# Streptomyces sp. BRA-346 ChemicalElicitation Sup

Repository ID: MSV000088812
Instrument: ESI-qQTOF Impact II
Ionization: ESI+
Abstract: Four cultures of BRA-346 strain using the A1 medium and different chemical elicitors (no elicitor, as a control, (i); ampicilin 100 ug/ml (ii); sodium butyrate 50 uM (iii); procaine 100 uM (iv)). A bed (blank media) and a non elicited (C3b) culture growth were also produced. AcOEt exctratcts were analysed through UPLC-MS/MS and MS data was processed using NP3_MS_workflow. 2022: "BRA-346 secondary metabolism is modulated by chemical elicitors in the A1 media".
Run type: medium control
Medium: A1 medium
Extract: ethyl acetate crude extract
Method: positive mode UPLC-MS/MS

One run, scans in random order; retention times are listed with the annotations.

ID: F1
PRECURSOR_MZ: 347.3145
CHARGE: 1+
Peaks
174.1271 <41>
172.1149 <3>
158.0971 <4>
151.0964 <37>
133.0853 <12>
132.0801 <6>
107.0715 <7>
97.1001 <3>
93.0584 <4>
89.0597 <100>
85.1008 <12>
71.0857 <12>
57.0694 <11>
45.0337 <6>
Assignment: Ion formula C20H43O4+; adduct and structure open. This ion alone may not settle the call. (p = 0.96). tR 11.26 min.
Assigned peaks: 151.0964: C6H15O4+; 85.1008: C6H13+; 71.0857: C5H11+; 57.0694: C4H9+; 45.0337: C2H5O+

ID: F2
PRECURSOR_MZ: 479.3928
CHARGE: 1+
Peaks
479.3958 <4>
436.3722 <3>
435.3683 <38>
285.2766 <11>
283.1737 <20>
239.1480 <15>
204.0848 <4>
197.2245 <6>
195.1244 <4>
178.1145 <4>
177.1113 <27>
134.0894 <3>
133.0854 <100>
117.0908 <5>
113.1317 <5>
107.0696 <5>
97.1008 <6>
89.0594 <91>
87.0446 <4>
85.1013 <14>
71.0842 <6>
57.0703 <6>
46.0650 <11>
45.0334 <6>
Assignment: Ion C26H55O7+, likely [M+H]+ of C26H54O7; structure open. Likely class: Organooxygen compounds. (p = 0.94). tR 11.23 min.
Assigned peaks: 479.3958: precursor; 435.3683: C24H51O6+; 283.1737: C12H27O7+; 239.1480: C10H23O6+; 117.0908: C6H13O2+; 113.1317: C8H17+; 107.0696: C4H11O3+; 97.1008: C7H13+; 85.1013: C6H13+; 57.0703: C4H9+; 45.0334: C2H5O+
Structure candidates for C26H54O7 [M+H]+, most likely first: 3,6,9,12,15,18-Hexaoxadotriacontan-1-ol, CCCCCCCCCCCCCCOCCOCCOCCOCCOCCOCCO: 0.29; CCCCCCCCCCCCC(C)OCCOCCOCCOCCOCCOCCO (in silico): 0.05; not listed: 0.66

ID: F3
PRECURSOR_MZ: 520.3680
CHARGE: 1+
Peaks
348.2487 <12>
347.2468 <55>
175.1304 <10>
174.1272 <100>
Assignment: Ion formula C36H46N3+; adduct and structure open. (p = 0.98). tR 11.62 min.
Assigned peaks: 347.2468: C24H31N2+; 174.1272: C12H16N+

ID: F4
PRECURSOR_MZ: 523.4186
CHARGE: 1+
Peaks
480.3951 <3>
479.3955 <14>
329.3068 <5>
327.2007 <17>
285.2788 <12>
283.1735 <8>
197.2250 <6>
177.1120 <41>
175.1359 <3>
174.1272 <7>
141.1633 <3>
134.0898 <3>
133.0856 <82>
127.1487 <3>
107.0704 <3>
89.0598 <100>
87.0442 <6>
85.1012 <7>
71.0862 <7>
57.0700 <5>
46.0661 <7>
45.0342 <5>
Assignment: Ion C28H59O8+, likely [M+H]+ of C28H58O8; structure open. (p = 0.95). tR 11.21 min.
Assigned peaks: 327.2007: C14H31O8+; 285.2788: C18H37O2+; 283.1735: C12H27O7+; 197.2250: C14H29+; 87.0442: C4H7O2+; 85.1012: C6H13+; 71.0862: C5H11+; 57.0700: C4H9+; 45.0342: C2H5O+
Structure candidates for C28H58O8 [M+H]+, most likely first: CCCCCCCCCCCCCCOCCOCCOCCOCCOCCOCCOCCO: 0.47; not listed: 0.53

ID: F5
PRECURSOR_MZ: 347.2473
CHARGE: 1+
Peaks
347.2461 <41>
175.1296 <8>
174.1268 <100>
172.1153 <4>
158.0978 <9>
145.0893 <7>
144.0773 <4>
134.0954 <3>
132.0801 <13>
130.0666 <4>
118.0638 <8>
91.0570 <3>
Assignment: Ion formula C24H31N2+; adduct and structure open. Possibly formed in the source. (p = 0.96). tR 11.62 min.
Assigned peaks: 347.2461: precursor; 174.1268: C12H16N+; 132.0801: C9H10N+
